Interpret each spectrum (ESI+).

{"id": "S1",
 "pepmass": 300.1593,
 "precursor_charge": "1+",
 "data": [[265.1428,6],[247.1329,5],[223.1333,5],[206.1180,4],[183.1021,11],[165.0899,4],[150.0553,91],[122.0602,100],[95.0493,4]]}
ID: Assigned ions: 223.1333 C13H19O3+, 183.1021 C10H15O3+, 150.0553 C8H8NO2+, 122.0602 C7H8NO+. C18H22NO3+; most likely C18H21NO3 as [M+H]+. No structure assigned. Estimated probability 0.70. Eluted at 2.8 min.

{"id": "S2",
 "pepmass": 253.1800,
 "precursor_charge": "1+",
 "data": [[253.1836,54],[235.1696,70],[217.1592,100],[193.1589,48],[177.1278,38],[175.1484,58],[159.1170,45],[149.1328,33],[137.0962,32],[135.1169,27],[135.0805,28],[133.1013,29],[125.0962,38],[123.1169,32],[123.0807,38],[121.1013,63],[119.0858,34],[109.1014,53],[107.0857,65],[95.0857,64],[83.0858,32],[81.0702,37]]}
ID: The precursor loses H2O (water) to 235.1696, H4O2 (two waters) to 217.1592. [M+H]+ of C15H24O3. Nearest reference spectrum 7-methylidene-10-oxo-4-propan-2-ylundec-5-enoic acid, C=C(C=CC(CCC(=O)O)C(C)C)CCC(C)=O; the fit is partial, so an isomer is as likely. The isomer Walleminone (C=C1CC(O)C(O)C(C)C(=O)CC2C1CC2(C)C) fits about as well. Eluted at 4.0 min.

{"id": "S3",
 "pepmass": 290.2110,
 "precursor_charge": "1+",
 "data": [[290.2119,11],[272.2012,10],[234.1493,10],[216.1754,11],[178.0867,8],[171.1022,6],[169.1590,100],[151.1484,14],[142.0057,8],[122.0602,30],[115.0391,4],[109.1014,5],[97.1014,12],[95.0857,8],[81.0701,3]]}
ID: C18H28NO2+; most likely C18H27NO2 as [M+H]+. No structure assigned. Estimated probability 0.87. Eluted at 4.7 min.

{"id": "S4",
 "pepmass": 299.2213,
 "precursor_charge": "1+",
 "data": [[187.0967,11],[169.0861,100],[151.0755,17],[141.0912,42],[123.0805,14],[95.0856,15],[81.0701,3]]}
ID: C17H31O4+; most likely C17H30O4 as [M+H]+. No structure assigned. Estimated probability 0.91. Eluted at 5.5 min.

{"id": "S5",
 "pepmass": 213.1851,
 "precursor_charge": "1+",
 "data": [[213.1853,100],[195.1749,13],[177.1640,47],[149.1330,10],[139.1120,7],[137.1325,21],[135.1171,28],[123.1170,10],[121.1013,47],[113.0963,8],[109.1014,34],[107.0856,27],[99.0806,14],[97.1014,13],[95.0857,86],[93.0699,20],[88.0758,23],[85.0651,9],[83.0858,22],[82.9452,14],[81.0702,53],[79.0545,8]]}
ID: C13H25O2+; most likely C13H24O2 as [M+H]+. No structure assigned. Estimated probability 0.90. Eluted at 4.4 min.

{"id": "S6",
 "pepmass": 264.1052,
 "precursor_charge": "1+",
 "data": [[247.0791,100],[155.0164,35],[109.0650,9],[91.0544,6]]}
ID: Main product ions: 247.0791 C14H15O2S+, 155.0164 C7H7O2S+, 109.0650 C7H9O+. Composition C14H18NO2S+; not identified further. Estimated probability 0.98. Eluted at 4.5 min.

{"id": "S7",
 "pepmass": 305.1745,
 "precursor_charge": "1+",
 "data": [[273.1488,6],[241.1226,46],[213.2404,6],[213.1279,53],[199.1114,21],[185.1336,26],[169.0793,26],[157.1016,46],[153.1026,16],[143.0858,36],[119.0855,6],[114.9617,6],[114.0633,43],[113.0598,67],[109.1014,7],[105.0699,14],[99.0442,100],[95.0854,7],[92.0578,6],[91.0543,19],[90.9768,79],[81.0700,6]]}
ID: Composition C18H25O4+; not identified further. Estimated probability 0.92. Eluted at 5.1 min.

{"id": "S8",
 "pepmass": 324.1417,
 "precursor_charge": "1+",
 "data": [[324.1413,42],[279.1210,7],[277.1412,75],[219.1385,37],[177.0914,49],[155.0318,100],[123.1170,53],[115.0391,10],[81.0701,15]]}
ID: Fragments: 177.0914 C11H13O2+, 155.0318 C5H8NaO4+, 123.1170 C9H15+. C14H23NNaO6+; most likely C14H23NO6 as [M+Na]+. No structure assigned. Likely class: Fatty Acyls. Estimated probability 0.93. Eluted at 4.5 min.

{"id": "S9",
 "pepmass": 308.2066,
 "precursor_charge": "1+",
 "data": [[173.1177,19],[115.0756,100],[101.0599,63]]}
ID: Main product ions: 173.1177 C9H17O3+, 115.0756 C6H11O2+, 101.0599 C5H9O2+. Composition C14H30NO6+; not identified further. Estimated probability 0.95. Eluted at 4.0 min.

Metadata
Species: Homo sapiens
MS platform: Q Exactive
Study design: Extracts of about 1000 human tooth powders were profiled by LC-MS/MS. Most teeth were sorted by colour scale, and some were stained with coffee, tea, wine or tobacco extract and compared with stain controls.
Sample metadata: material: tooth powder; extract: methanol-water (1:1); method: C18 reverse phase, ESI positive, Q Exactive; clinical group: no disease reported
Title: phase2 1000 teeth
Tags: Teeth, Stains
